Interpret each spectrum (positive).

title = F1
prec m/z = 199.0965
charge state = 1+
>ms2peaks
79.055 ... 5 <C6H7+>
85.029 ... 4 <C4H5O2+>
91.055 ... 14 <C7H7+>
93.070 ... 50 <C7H9+>
107.049 ... 8 <C7H7O+ (C3H8O3 lost)>
107.086 ... 9 <C8H11+ (C2H4O4 lost)>
117.070 ... 19 <C9H9+ (CH6O4 lost)>
119.086 ... 4 <C9H11+ (CH4O4 lost)>
121.065 ... 11 <C8H9O+ (C2H6O3 lost)>
125.003 ... 3
125.096 ... 3
135.080 ... 97 <C9H11O+ (CH2O2 + H2O lost)>
145.065 ... 7 <C10H9O+ (3 H2O lost)>
153.091 ... 39 <C9H13O2+ (CH2O2 lost)>
158.003 ... 2
163.075 ... 84 <C10H11O2+ (2 H2O lost)>
181.086 ... 23 <C10H13O3+ (H2O lost)>
199.096 ... 100 <C10H15O4+ precursor>
Annotation: Ion formula C10H15O4+; adduct and structure open. Observed at 207 s.

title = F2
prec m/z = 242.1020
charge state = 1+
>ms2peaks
98.097 ... 8 <C6H12N+>
122.097 ... 9 <C8H12N+>
164.071 ... 8 <C9H10NO2+ (C2H6O3 lost)>
168.065 ... 47 <C8H10NO3+ (C3H6O2 lost)>
173.011 ... 19
182.081 ... 38 <C9H12NO3+ (C2H4O2 lost)>
182.117 ... 11
192.066 ... 8 <C10H10NO3+ (CH6O2 lost)>
196.097 ... 14 <C10H14NO3+ (CH2O2 lost)>
200.092 ... 33 <C9H14NO4+ (C2H2O lost)>
201.043 ... 14
210.076 ... 22 <C10H12NO4+ (CH4O lost)>
219.016 ... 9
220.927 ... 12
224.092 ... 30 <C11H14NO4+ (H2O lost)>
224.127 ... 10
237.027 ... 7
242.102 ... 100 <C11H16NO5+ precursor>
Annotation: Ion formula C11H16NO5+; adduct and structure open. Observed at 193 s.

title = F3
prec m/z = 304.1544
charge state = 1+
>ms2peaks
82.066 ... 11 <C5H8N+>
105.034 ... 5 <C7H5O+ benzoyl>
108.081 ... 3 <C7H10N+>
119.049 ... 2 <C8H7O+>
122.097 ... 1 <C8H12N+>
150.091 ... 5 <C9H12NO+>
182.118 ... 100 <C10H16NO2+>
215.989 ... 2
272.128 ... 1
304.154 ... 80 <C17H22NO4+ precursor>
Annotation: [M+H]+ of Cocaine (C17H21NO4); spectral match. COC(=O)C1C(OC(=O)c2ccccc2)CC2CCC1N2C Stereochemistry is not determined. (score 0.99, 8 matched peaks). Observed at 200 s.

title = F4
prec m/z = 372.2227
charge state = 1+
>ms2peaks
59.050 ... 15 <C3H7O+>
87.045 ... 3
89.060 ... 32 <C4H9O2+>
114.092 ... 5
117.055 ... 100 <C5H9O3+>
133.086 ... 25 <C6H13O3+>
161.081 ... 12 <C7H13O4+>
177.112 ... 9 <C8H17O4+>
227.175 ... 3
326.124 ... 2
336.109 ... 3
337.128 ... 5
340.103 ... 3
354.117 ... 6
354.153 ... 4
355.138 ... 4
355.196 ... 34 <C15H31O9+ (NH3 lost)>
372.218 ... 29
Annotation: Ion formula C15H34NO9+; adduct and structure open. Observed at 222 s.

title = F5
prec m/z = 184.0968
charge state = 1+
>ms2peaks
81.070 ... 2
82.066 ... 1
110.060 ... 13 <C6H8NO+ (C3H6O2 lost)>
110.105 ... 2
113.964 ... 1
124.076 ... 26 <C7H10NO+ (C2H4O2 lost)>
125.060 ... 3
138.091 ... 2
142.050 ... 4
142.086 ... 5 <C7H12NO2+ (C2H2O lost)>
152.071 ... 100 <C8H10NO2+ (CH4O lost)>
152.115 ... 1
166.086 ... 2
166.094 ... 1
166.122 ... 1
170.081 ... 1
184.097 ... 24 <C9H14NO3+ precursor>
Annotation: C9H14NO3+; most likely C9H13NO3 as [M+H]+. No structure assigned. Observed at 213 s.

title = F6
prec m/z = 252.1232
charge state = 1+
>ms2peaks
63.027 ... 19
81.070 ... 4 <C6H9+>
105.070 ... 5 <C8H9+>
157.050 ... 7 <C7H9O4+ (C6H9N lost)>
173.081 ... 4 <C8H13O4+ (C5H5N lost)>
178.159 ... 6
192.102 ... 6 <C11H14NO2+ (C2H4O2 lost)>
206.081 ... 8 <C11H12NO3+ (C2H6O lost)>
206.117 ... 14 <C12H16NO2+ (CH2O2 lost)>
217.107 ... 4
218.147 ... 20
220.060 ... 5
220.097 ... 8 <C12H14NO3+ (CH4O lost)>
220.134 ... 9
234.076 ... 14
234.112 ... 26 <C13H16NO3+ (H2O lost)>
234.148 ... 7
252.123 ... 100 <C13H18NO4+ precursor>
Annotation: Ion formula C13H18NO4+; adduct and structure open. Observed at 198 s.

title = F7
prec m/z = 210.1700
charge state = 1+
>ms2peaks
57.034 ... 4 <C3H5O+>
59.050 ... 100 <C3H7O+>
117.055 ... 25
117.091 ... 37 <C6H13O2+ (C3H11NO2 lost)>
141.000 ... 4
150.055 ... 6
150.091 ... 6
164.107 ... 7
166.050 ... 6
168.102 ... 5
175.133 ... 3
178.086 ... 7
182.081 ... 7
192.066 ... 7
192.085 ... 6
192.101 ... 12
193.107 ... 3
193.144 ... 18 <C9H21O4+ (NH3 lost)>
Annotation: C9H24NO4+; most likely C9H20O4 as [M+NH4]+. No structure assigned. Observed at 197 s.

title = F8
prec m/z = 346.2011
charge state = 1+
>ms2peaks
99.044 ... 1 <C5H7O2+>
148.112 ... 2 <C10H14N+>
181.086 ... 1 <C10H13O3+>
247.095 ... 1
283.118 ... 1
286.106 ... 1
300.158 ... 1
300.196 ... 1 <C19H26NO2+ (CH2O2 lost)>
301.705 ... 1
302.211 ... 1 <C19H28NO2+ (CO2 lost)>
305.114 ... 1
311.113 ... 2
314.139 ... 1
314.174 ... 1
328.118 ... 1
328.154 ... 1
328.191 ... 1 <C20H26NO3+ (H2O lost)>
346.201 ... 100 <C20H28NO4+ precursor>
Annotation: Ion formula C20H28NO4+; adduct and structure open. Observed at 208 s.

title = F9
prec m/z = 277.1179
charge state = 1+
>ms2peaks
173.096 ... 2 <C12H13O+>
185.096 ... 1 <C13H13O+ (CH4N2O3 lost)>
188.107 ... 2 <C12H14NO+ (C2H3NO3 lost)>
203.070 ... 2 <C12H11O3+ (C2H6N2O lost)>
203.107 ... 1 <C13H15O2+ (CH2N2O2 lost)>
213.091 ... 1
217.086 ... 2 <C13H13O3+ (CH4N2O lost)>
217.097 ... 3 <C12H13N2O2+ (C2H4O2 lost)>
217.122 ... 2
231.101 ... 2
231.113 ... 2 <C13H15N2O2+ (CH2O2 lost)>
232.097 ... 2 <C13H14NO3+ (CH3NO lost)>
233.128 ... 2 <C13H17N2O2+ (CO2 lost)>
259.108 ... 4 <C14H15N2O3+ (H2O lost)>
259.132 ... 1
259.144 ... 2
260.092 ... 2 <C14H14NO4+ (NH3 lost)>
277.118 ... 100 <C14H17N2O4+ precursor>
Annotation: C14H17N2O4+; most likely C14H16N2O4 as [M+H]+. No structure assigned. Observed at 201 s.
Candidates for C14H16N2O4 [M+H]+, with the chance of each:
  O=C(O)CC(NCCc1c[nH]c2ccccc12)C(=O)O: 15%
  not listed: 85%

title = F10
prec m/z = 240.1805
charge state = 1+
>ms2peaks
59.050 ... 52 <C3H7O+>
89.060 ... 3
103.076 ... 100 <C5H11O2+>
133.086 ... 3
147.102 ... 21 <C7H15O3+ (C3H11NO2 lost)>
156.102 ... 2
166.087 ... 1
166.159 ... 2
180.066 ... 1
180.102 ... 1
208.061 ... 1
208.097 ... 1
215.754 ... 3
222.076 ... 2
222.113 ... 2
223.154 ... 25 <C10H23O5+ (NH3 lost)>
240.180 ... 4 <C10H26NO5+ precursor>
Annotation: C10H22O5, seen as [M+NH4]+; assigned to Tetraglyme, COCCOCCOCCOCCOC. Observed at 210 s.
Candidates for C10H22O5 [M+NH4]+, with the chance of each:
  Tetraglyme, COCCOCCOCCOCCOC: 91%
  not listed: 9%

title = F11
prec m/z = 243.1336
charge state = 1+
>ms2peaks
72.081 ... 51 <C4H10N+>
84.045 ... 34 <C4H6NO+>
95.086 ... 9 <C7H11+>
123.081 ... 28 <C8H11O+>
132.102 ... 45 <C6H14NO2+>
137.060 ... 8 <C8H9O2+>
151.075 ... 13 <C9H11O2+ (C2H8N2O2 lost)>
165.055 ... 8 <C9H9O3+ (C2H10N2O lost)>
179.107 ... 7
183.113 ... 100 <C9H15N2O2+ (C2H4O2 lost)>
185.081 ... 7 <C9H13O4+ (C2H6N2 lost)>
207.102 ... 7
211.107 ... 11
217.086 ... 14
217.099 ... 13
225.076 ... 8
226.144 ... 8
243.136 ... 27 <C11H19N2O4+ precursor>
Annotation: Ion formula C11H19N2O4+; adduct and structure open. Observed at 215 s.

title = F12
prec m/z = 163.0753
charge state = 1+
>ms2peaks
79.055 ... 5 <C6H7+ (C4H4O2 lost)>
91.055 ... 9 <C7H7+ (C3H4O2 lost)>
93.070 ... 6 <C7H9+ (C3H2O2 lost)>
103.055 ... 3 <C8H7+ (C2H4O2 lost)>
105.034 ... 4 <C7H5O+ (C3H6O lost)>
105.070 ... 3 <C8H9+ (C2H2O2 lost)>
107.049 ... 33 <C7H7O+ (C3H4O lost)>
107.086 ... 5 <C8H11+ (C2O2 lost)>
115.055 ... 1 <C9H7+ (CH4O2 lost)>
117.070 ... 22 <C9H9+ (CH2O2 lost)>
119.086 ... 3 <C9H11+ (CO2 lost)>
121.065 ... 7 <C8H9O+ (C2H2O lost)>
121.101 ... 1
121.957 ... 2
135.044 ... 1 <C8H7O2+ (C2H4 lost)>
135.080 ... 34 <C9H11O+ (CO lost)>
145.065 ... 17 <C10H9O+ (H2O lost)>
163.075 ... 100 <C10H11O2+ precursor>
Annotation: Ion formula C10H11O2+; adduct and structure open. Observed at 208 s.

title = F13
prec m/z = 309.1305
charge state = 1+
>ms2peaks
124.076 ... 3
150.077 ... 100 <C6H8N5+>
207.099 ... 1
217.086 ... 2
231.101 ... 1
231.113 ... 1
245.117 ... 1
246.113 ... 1
249.123 ... 2
263.139 ... 2
264.123 ... 2
267.134 ... 1
277.082 ... 1
277.118 ... 3
291.101 ... 2
291.136 ... 6
292.118 ... 2
309.131 ... 17 <C12H17N6O4+ precursor>
Annotation: C12H17N6O4+; most likely C12H16N6O4 as [M+H]+. No structure assigned. Observed at 203 s.
Candidates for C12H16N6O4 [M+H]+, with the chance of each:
  CNC(=O)C1OC(n2cnc3c(NC)ncnc32)C(O)C1O: 27%
  not listed: 73%

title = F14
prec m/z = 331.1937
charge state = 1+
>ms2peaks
81.070 ... 8 <C6H9+>
83.086 ... 3 <C6H11+>
93.070 ... 7 <C7H9+>
95.049 ... 4 <C6H7O+>
95.086 ... 5 <C7H11+>
103.039 ... 4 <C4H7O3+>
107.086 ... 6 <C8H11+>
121.065 ... 3 <C8H9O+>
123.117 ... 5 <C9H15+>
129.074 ... 3 <C7H13S+>
135.081 ... 3 <C9H11O+>
163.076 ... 3 <C10H11O2+>
169.086 ... 3 <C9H13O3+>
173.132 ... 6 <C13H17+>
181.086 ... 4 <C10H13O3+>
267.101 ... 4
285.112 ... 5
331.194 ... 100 <C17H31O4S+ precursor>
Annotation: Formula C17H30O4S ([M+H]+), rings plus double bonds: 3. No structure assigned. Observed at 200 s.

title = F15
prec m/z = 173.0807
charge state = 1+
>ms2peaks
67.055 ... 16 <C5H7+>
71.050 ... 10 <C4H7O+>
79.055 ... 11 <C6H7+ (C2H6O4 lost)>
85.065 ... 69 <C5H9O+ (C3H4O3 lost)>
95.050 ... 32 <C6H7O+ (C2H6O3 lost)>
109.065 ... 2
113.060 ... 47 <C6H9O2+ (C2H4O2 lost)>
122.019 ... 2
123.044 ... 100 <C7H7O2+ (CH6O2 lost)>
127.075 ... 75 <C7H11O2+ (CH2O2 lost)>
132.004 ... 1
141.055 ... 14 <C7H9O3+ (CH4O lost)>
145.101 ... 1
148.977 ... 1
150.014 ... 6
155.070 ... 14 <C8H11O3+ (H2O lost)>
159.065 ... 20 <C7H11O4+ (CH2 lost)>
173.081 ... 10 <C8H13O4+ precursor>
Annotation: Ion formula C8H13O4+; adduct and structure open. Observed at 215 s.

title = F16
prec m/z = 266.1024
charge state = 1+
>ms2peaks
110.060 ... 4 <C6H8NO+>
138.091 ... 5 <C8H12NO+>
176.107 ... 6 <C11H14NO+ (C2H2O4 lost)>
178.086 ... 4 <C10H12NO2+ (C3H4O3 lost)>
192.102 ... 4 <C11H14NO2+ (C2H2O3 lost)>
202.086 ... 8 <C12H12NO2+ (CH2O2 + H2O lost)>
204.102 ... 9 <C12H14NO2+ (CH2O3 lost)>
206.081 ... 11 <C11H12NO3+ (C2H4O2 lost)>
220.097 ... 13 <C12H14NO3+ (CH2O2 lost)>
220.132 ... 10
230.118 ... 5
234.076 ... 49 <C12H12NO4+ (CH4O lost)>
234.112 ... 18
238.107 ... 5 <C12H16NO4+ (CO lost)>
248.091 ... 56 <C13H14NO4+ (H2O lost)>
248.128 ... 24
252.087 ... 8 <C12H14NO5+ (CH2 lost)>
266.102 ... 100 <C13H16NO5+ precursor>
Annotation: Ion formula C13H16NO5+; adduct and structure open. Observed at 209 s.

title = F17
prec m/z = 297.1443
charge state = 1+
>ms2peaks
59.050 ... 28 <C3H7O+>
89.060 ... 35 <C4H9O2+>
103.076 ... 36 <C5H11O2+>
133.086 ... 16 <C6H13O3+>
147.101 ... 9 <C7H15O3+>
175.087 ... 13 <C10H11N2O+>
180.102 ... 27 <C10H14NO2+>
207.101 ... 8 <C12H15O3+ (C2H6N2O2 lost)>
233.117 ... 9
234.112 ... 9 <C13H16NO3+ (CH5NO2 lost)>
237.124 ... 9 <C12H17N2O3+ (C2H4O2 lost)>
251.139 ... 10 <C13H19N2O3+ (CH2O2 lost)>
261.111 ... 9
265.117 ... 16
279.098 ... 8
279.135 ... 23 <C14H19N2O4+ (H2O lost)>
280.117 ... 19
297.145 ... 100 <C14H21N2O5+ precursor>
Annotation: Ion formula C14H21N2O5+; adduct and structure open. Observed at 198 s.

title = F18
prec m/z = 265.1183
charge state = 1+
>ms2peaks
115.087 ... 7 <C5H11N2O+>
124.076 ... 7 <C7H10NO+>
159.080 ... 6 <C11H11O+>
173.096 ... 6 <C12H13O+ (CH4N2O3 lost)>
177.091 ... 9 <C11H13O2+ (C2H4N2O2 lost)>
205.086 ... 9 <C12H13O3+ (CH4N2O lost)>
205.122 ... 7
219.101 ... 7
219.113 ... 8 <C12H15N2O2+ (CH2O2 lost)>
220.097 ... 7 <C12H14NO3+ (CH3NO lost)>
221.165 ... 10
233.092 ... 9 <C12H13N2O3+ (CH4O lost)>
233.128 ... 8
247.096 ... 8
247.108 ... 15 <C13H15N2O3+ (H2O lost)>
247.144 ... 7
248.091 ... 11 <C13H14NO4+ (NH3 lost)>
265.118 ... 100 <C13H17N2O4+ precursor>
Annotation: Ion formula C13H17N2O4+; adduct and structure open. Observed at 195 s.

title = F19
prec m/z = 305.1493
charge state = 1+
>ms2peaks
95.086 ... 5 <C7H11+>
96.089 ... 4
98.060 ... 8 <C5H8NO+>
115.039 ... 2 <C5H7O3+>
140.107 ... 3 <C8H14NO+>
141.110 ... 5
172.133 ... 7
173.137 ... 10
203.081 ... 16 <C11H11N2O2+>
245.129 ... 7 <C14H17N2O2+ (C2H4O2 lost)>
255.113 ... 11 <C15H15N2O2+ (CH6O2 lost)>
259.094 ... 4
259.108 ... 2 <C14H15N2O3+ (C2H6O lost)>
269.081 ... 3
273.123 ... 10 <C15H17N2O3+ (CH4O lost)>
287.105 ... 4
287.140 ... 17 <C16H19N2O3+ (H2O lost)>
305.150 ... 100 <C16H21N2O4+ precursor>
Annotation: Ion formula C16H21N2O4+; adduct and structure open. Observed at 197 s.

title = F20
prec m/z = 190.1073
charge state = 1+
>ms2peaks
67.055 ... 3
71.050 ... 2
79.055 ... 3
85.065 ... 12 <C5H9O+>
95.050 ... 7 <C6H7O+ (C2H9NO3 lost)>
113.060 ... 17 <C6H9O2+ (C2H7NO2 lost)>
120.081 ... 2
123.044 ... 52 <C7H7O2+ (CH9NO2 lost)>
127.075 ... 54 <C7H11O2+ (CH5NO2 lost)>
141.055 ... 11 <C7H9O3+ (CH7NO lost)>
149.023 ... 3
155.070 ... 37 <C8H11O3+ (H2O + NH3 lost)>
159.065 ... 36 <C7H11O4+ (CH5N lost)>
162.091 ... 4
162.099 ... 1
166.943 ... 3
173.081 ... 100 <C8H13O4+ (NH3 lost)>
190.107 ... 9 <C8H16NO4+ precursor>
Annotation: C8H16NO4+; most likely C8H12O4 as [M+NH4]+. No structure assigned. Observed at 215 s.
Candidates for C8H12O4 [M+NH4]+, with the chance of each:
  methyl 5,5-dimethyl-2-oxooxolane-3-carboxylate, COC(=O)C1CC(C)(C)OC1=O: 13%
  methyl (2R,3R)-2,3-dimethyl-5-oxooxolane-2-carboxylate, COC(=O)C1(C)OC(=O)CC1C: 3%
  not listed: 84%

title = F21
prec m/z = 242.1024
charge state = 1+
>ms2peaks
136.076 ... 2
148.062 ... 8
164.071 ... 5 <C9H10NO2+ (C2H6O3 lost)>
166.086 ... 2
168.065 ... 4
168.102 ... 2
182.081 ... 17 <C9H12NO3+ (C2H4O2 lost)>
182.118 ... 4
192.065 ... 15 <C10H10NO3+ (CH6O2 lost)>
196.097 ... 5 <C10H14NO3+ (CH2O2 lost)>
204.124 ... 23
210.076 ... 100 <C10H12NO4+ (CH4O lost)>
210.112 ... 3
220.926 ... 4
220.953 ... 3
224.091 ... 6
224.128 ... 2
242.102 ... 24 <C11H16NO5+ precursor>
Annotation: C11H16NO5+; most likely C11H15NO5 as [M+H]+. No structure assigned. Observed at 218 s.

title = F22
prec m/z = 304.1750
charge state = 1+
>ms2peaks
81.070 ... 7 <C6H9+>
95.086 ... 39 <C7H11+>
98.097 ... 17 <C6H12N+>
101.060 ... 6 <C5H9O2+>
112.112 ... 11 <C7H14N+>
115.039 ... 22 <C5H7O3+>
123.081 ... 20 <C8H11O+>
127.075 ... 10 <C7H11O2+>
139.112 ... 6 <C9H15O+>
140.107 ... 33 <C8H14NO+>
155.107 ... 28 <C9H15O2+>
172.133 ... 100 <C9H18NO2+>
185.117 ... 9 <C10H17O3+>
220.928 ... 9
286.144 ... 6
286.165 ... 7 <C14H24NO5+ (H2O lost)>
287.150 ... 7 <C14H23O6+ (NH3 lost)>
304.174 ... 49 <C14H26NO6+ precursor>
Annotation: Ion formula C14H26NO6+; adduct and structure open. Observed at 198 s.

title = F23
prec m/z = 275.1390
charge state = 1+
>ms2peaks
173.096 ... 3 <C12H13O+>
187.076 ... 2 <C12H11O2+ (C3H8N2O lost)>
187.112 ... 2 <C13H15O+ (C2H4N2O2 lost)>
201.091 ... 3 <C13H13O2+ (C2H6N2O lost)>
211.112 ... 2
214.123 ... 10 <C14H16NO+ (CH3NO2 lost)>
215.107 ... 7 <C14H15O2+ (CH4N2O lost)>
220.932 ... 4
220.966 ... 2
229.086 ... 3 <C14H13O3+ (CH6N2 lost)>
229.122 ... 4
230.118 ... 2 <C14H16NO2+ (CH3NO lost)>
243.113 ... 2 <C14H15N2O2+ (CH4O lost)>
247.146 ... 2
257.092 ... 3
257.129 ... 5 <C15H17N2O2+ (H2O lost)>
258.113 ... 11 <C15H16NO3+ (NH3 lost)>
275.139 ... 100 <C15H19N2O3+ precursor>
Annotation: Ion formula C15H19N2O3+; adduct and structure open. Observed at 211 s.

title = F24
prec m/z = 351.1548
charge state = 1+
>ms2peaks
213.091 ... 4 <C14H13O2+>
216.871 ... 8
216.884 ... 11
231.101 ... 4 <C14H15O3+>
259.096 ... 4 <C15H15O4+ (C2H8N2O2 lost)>
273.124 ... 5 <C15H17N2O3+ (C2H6O3 lost)>
274.108 ... 4 <C15H16NO4+ (C2H7NO2 lost)>
287.128 ... 5
288.123 ... 4 <C16H18NO4+ (CH5NO2 lost)>
291.135 ... 13 <C15H19N2O4+ (C2H4O2 lost)>
301.118 ... 5 <C16H17N2O4+ (CH6O2 lost)>
305.117 ... 7
305.150 ... 5 <C16H21N2O4+ (CH2O2 lost)>
319.093 ... 7
319.129 ... 25 <C16H19N2O5+ (CH4O lost)>
333.108 ... 13
333.146 ... 21
351.155 ... 100 <C17H23N2O6+ precursor>
Annotation: Ion formula C17H23N2O6+; adduct and structure open. Observed at 200 s.

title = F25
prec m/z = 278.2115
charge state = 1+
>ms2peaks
58.066 ... 2 <C3H8N+>
91.055 ... 12 <C7H7+>
107.086 ... 2 <C8H11+>
119.086 ... 3 <C9H11+>
121.101 ... 8 <C9H13+>
124.112 ... 3 <C8H14N+>
149.096 ... 4 <C10H13O+>
181.122 ... 2 <C11H17O2+ (C6H11N lost)>
186.149 ... 8 <C10H20NO2+ (C7H8 lost)>
218.117 ... 2
220.893 ... 3
231.995 ... 2
237.123 ... 2
246.112 ... 2
250.005 ... 2
260.091 ... 2
260.127 ... 3
278.211 ... 100 <C17H28NO2+ precursor>
Annotation: Ion formula C17H28NO2+; adduct and structure open. Observed at 207 s.
Candidates, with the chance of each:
  C[N+](C)(CCCCCCCC(=O)O)Cc1ccccc1 as [M]+ (in silico): 12%
  10-(benzylamino)decanoic acid, O=C(O)CCCCCCCCCNCc1ccccc1 as [M+H]+: 3%
  not listed: 85%

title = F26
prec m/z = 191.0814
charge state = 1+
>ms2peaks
105.963 ... 4
131.086 ... 1
145.101 ... 1
147.055 ... 30 <C8H7N2O+ (C2H4O lost)>
149.953 ... 1
163.075 ... 1
167.963 ... 1
173.071 ... 16 <C10H9N2O+ (H2O lost)>
191.081 ... 100 <C10H11N2O2+ precursor>
Annotation: Ion formula C10H11N2O2+; adduct and structure open. Observed at 205 s.

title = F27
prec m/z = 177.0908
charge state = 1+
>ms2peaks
55.935 ... 8
91.055 ... 13 <C7H7+ (C4H6O2 lost)>
93.070 ... 22 <C7H9+ (C4H4O2 lost)>
95.050 ... 14 <C6H7O+ (C5H6O lost)>
105.070 ... 9 <C8H9+ (C3H4O2 lost)>
107.086 ... 11 <C8H11+ (C3H2O2 lost)>
117.070 ... 14 <C9H9+ (C2H4O2 lost)>
128.951 ... 27
131.086 ... 24 <C10H11+ (CH2O2 lost)>
135.080 ... 44 <C9H11O+ (C2H2O lost)>
135.945 ... 12
146.961 ... 33
149.096 ... 23 <C10H13O+ (CO lost)>
153.956 ... 12
158.961 ... 10
159.080 ... 18 <C11H11O+ (H2O lost)>
169.977 ... 7
177.091 ... 100 <C11H13O2+ precursor>
Annotation: Ion formula C11H13O2+; adduct and structure open. Observed at 219 s.

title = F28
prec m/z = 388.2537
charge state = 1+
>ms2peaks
86.097 ... 2
87.044 ... 3
89.060 ... 100 <C4H9O2+>
107.071 ... 4
130.086 ... 4
131.070 ... 2
133.086 ... 77 <C6H13O3+>
177.112 ... 27 <C8H17O4+>
218.147 ... 9
218.161 ... 5
221.138 ... 4
239.149 ... 2
283.175 ... 5 <C12H27O7+>
327.201 ... 3
353.123 ... 4
371.126 ... 2
371.227 ... 70 <C16H35O9+ (NH3 lost)>
388.248 ... 17
Annotation: C16H34O9, seen as [M+NH4]+; assigned to Octaethylene glycol, OCCOCCOCCOCCOCCOCCOCCOCCO. Class: Organooxygen compounds. Observed at 192 s.
Candidates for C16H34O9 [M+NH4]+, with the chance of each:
  Octaethylene glycol, OCCOCCOCCOCCOCCOCCOCCOCCO: 91%
  not listed: 9%

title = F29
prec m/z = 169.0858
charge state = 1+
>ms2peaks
79.055 ... 3
81.070 ... 14 <C6H9+ (C3H4O3 lost)>
95.050 ... 4
95.086 ... 5 <C7H11+ (C2H2O3 lost)>
99.044 ... 4 <C5H7O2+ (C4H6O lost)>
105.070 ... 2
107.086 ... 6 <C8H11+ (CH2O3 lost)>
109.065 ... 100 <C7H9O+ (C2H4O2 lost)>
111.044 ... 46 <C6H7O2+ (C3H6O lost)>
113.060 ... 2
123.044 ... 2
123.081 ... 36 <C8H11O+ (CH2O2 lost)>
127.075 ... 6 <C7H11O2+ (C2H2O lost)>
137.060 ... 4
141.055 ... 3
141.091 ... 7 <C8H13O2+ (CO lost)>
151.075 ... 47 <C9H11O2+ (H2O lost)>
169.086 ... 37 <C9H13O3+ precursor>
Annotation: Ion formula C9H13O3+; adduct and structure open. Observed at 203 s.

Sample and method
Organism listed for the study: Synechococcus and Environmental
Mass spectrometer: Q-Exactive HF
Preparation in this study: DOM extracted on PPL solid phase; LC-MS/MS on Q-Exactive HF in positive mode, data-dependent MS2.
Run details: method: Q-Exactive HF, positive mode, MS2
Title: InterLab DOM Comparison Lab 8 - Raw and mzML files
Keywords: InterLab DOM Samples
Accession: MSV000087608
